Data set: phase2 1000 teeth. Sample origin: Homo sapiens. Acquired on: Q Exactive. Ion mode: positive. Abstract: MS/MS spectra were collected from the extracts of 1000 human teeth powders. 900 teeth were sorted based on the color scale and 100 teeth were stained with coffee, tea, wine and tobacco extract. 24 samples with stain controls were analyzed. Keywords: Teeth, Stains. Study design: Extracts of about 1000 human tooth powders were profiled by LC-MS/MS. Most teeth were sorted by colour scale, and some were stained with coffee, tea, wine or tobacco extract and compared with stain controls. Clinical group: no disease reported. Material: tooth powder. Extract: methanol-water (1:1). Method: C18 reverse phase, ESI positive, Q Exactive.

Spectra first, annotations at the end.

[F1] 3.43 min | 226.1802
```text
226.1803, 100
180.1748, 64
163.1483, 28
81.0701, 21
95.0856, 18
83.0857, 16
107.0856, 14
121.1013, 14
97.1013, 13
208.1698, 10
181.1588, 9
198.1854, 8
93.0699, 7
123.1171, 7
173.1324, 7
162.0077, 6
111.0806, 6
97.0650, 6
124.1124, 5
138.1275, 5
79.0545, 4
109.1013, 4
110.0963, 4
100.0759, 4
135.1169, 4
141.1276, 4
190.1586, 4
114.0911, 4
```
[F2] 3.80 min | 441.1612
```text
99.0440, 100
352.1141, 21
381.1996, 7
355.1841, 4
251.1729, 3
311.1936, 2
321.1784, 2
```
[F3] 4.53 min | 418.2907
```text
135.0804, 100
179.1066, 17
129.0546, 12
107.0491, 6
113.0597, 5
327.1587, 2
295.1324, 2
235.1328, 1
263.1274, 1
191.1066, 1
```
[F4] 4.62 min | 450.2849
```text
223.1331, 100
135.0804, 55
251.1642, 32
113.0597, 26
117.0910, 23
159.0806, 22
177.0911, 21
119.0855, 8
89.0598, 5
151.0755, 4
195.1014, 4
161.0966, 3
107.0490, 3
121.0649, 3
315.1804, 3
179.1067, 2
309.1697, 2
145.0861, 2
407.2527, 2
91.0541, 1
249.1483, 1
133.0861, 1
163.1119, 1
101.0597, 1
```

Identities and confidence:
F1 (226.1802): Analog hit: Brassylic acid | O=C(O)CCCCCCCCCCCC(=O)O | [M+H-H2O]+ | delta -0.9840 | +HN -O. (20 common, 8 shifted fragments) Ion formula C13H24NO2+. The link is tentative.
Peak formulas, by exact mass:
- 226.1803: precursor
- 208.1698: C13H22NO+ (H2O lost)
- 190.1586: C13H20N+ (2 H2O lost)
- 181.1588: C12H21O+ (CH3NO lost)
- 180.1748: C12H22N+ (CH2O2 lost)
- 173.1324: C13H17+ (2 H2O + NH3 lost)
- 163.1483: C12H19+ (CH5NO2 lost)
- 138.1275: C9H16N+ (C4H8O2 lost)
- 135.1169: C10H15+ (C3H9NO2 lost)
- 124.1124: C8H14N+
- 123.1171: C9H15+
- 121.1013: C9H13+
- 114.0911: C6H12NO+
- 111.0806: C7H11O+
- 110.0963: C7H12N+
- 109.1013: C8H13+
- 107.0856: C8H11+
- 100.0759: C5H10NO+
- 97.1013: C7H13+
- 97.0650: C6H9O+
- 95.0856: C7H11+
- 93.0699: C7H9+
- 83.0857: C6H11+
- 81.0701: C6H9+
- 79.0545: C6H7+
F2 (441.1612): Not annotated.
F3 (418.2907): No confident match or formula.
F4 (450.2849): Ion C25H40NO6+, likely [M+NH4]+ of C25H36O6; structure open. Class: Benzene and substituted derivatives.
Peak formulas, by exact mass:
- 251.1642: C15H23O3+
- 223.1331: C13H19O3+
- 177.0911: C11H13O2+
- 159.0806: C11H11O+
- 135.0804: C9H11O+
- 119.0855: C9H11+
- 117.0910: C6H13O2+
- 113.0597: C6H9O2+
Structure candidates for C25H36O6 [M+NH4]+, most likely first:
- 0.09 CCOCCOCCOc1ccc(C(C)(C)c2ccc(OCCOCCO)cc2)cc1 (in silico)
- 0.07 COCC(O)COc1ccc(C(C)(C)c2ccc(OCC(O)COC(C)C)cc2)cc1
- 0.84 none of these
